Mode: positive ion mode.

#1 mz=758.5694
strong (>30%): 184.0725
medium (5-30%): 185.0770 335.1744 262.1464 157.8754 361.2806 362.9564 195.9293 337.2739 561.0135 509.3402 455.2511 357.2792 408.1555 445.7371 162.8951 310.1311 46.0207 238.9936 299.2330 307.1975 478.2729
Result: phosphatidylcholine; PC 34:2; C42H80NO8P; [M+H]+. RT 9.3 min.
Assigned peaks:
- 184.0725 C5H15NO4P+
- 310.1311 C16H23O4P+•
- 335.1744 C18H25NO5+•
- 337.2739 C21H37O3+
- 357.2792 C24H37O2+

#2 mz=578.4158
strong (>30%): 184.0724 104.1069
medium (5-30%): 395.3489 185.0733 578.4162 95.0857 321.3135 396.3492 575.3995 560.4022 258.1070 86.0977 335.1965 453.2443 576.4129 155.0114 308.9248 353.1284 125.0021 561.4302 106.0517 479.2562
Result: LPC 22:1, C30H60NO7P, [M+H]+; lysophosphatidylcholine by its class-specific fragments. RT 8.3 min.
Assigned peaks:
- 95.0857 C7H11+
- 104.1069 C5H14NO+
- 155.0114 C3H8O5P+
- 184.0724 C5H15NO4P+
- 321.3135 C22H41O+
- 335.1965 C16H32O5P+
- 396.3492 C24H46NO3+

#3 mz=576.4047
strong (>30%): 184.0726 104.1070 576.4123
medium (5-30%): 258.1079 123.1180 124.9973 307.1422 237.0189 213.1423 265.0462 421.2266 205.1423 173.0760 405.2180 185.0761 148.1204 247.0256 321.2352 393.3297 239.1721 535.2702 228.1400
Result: Level 3: LPC 22:2 | C30H58NO7P | [M+H]+. RT 7.8 min.
Assigned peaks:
- 104.1070 C5H14NO+
- 184.0726 C5H15NO4P+
- 205.1423 C10H21O4+
- 265.0462 C9H14O7P+

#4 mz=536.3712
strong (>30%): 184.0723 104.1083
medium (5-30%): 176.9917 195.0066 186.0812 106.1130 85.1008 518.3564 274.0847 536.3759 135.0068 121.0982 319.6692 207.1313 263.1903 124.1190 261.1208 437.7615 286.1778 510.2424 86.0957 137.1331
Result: [M+H]+ of LPC 19:1, C27H54NO7P (rule-based lipid annotation). The chain is known only by its carbons and double bonds. RT 7.3 min.
Assigned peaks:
- 85.1008 C6H13+
- 86.0957 C5H12N+
- 137.1331 C10H17+
- 184.0723 C5H15NO4P+
- 286.1778 C11H29NO5P+
- 536.3759 C27H55NO7P+ precursor

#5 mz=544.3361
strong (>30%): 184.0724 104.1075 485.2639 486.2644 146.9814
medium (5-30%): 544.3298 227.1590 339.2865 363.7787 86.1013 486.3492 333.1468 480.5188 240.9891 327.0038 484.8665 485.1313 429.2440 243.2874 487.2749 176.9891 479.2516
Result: The ion is C26H52NNaO7P+. Likely class: Glycerophospholipids. (p = 0.99). RT 7.0 min.
Assigned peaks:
- 104.1075 C5H14NO+
- 146.9814 C2H5NaO4P+
- 333.1468 C15H26O6P+
- 339.2865 C19H40NaO3+
- 485.2639 C23H43NaO7P+ (loss of C3H9N)

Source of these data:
Source: Mus musculus
MS platform: maXis
Study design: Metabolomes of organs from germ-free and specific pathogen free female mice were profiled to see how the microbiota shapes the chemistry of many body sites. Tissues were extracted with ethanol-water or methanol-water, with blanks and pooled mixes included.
Genotype: specific pathogen free
Sex: female
Extract: methanol-water (1:1)
Health: healthy
Method: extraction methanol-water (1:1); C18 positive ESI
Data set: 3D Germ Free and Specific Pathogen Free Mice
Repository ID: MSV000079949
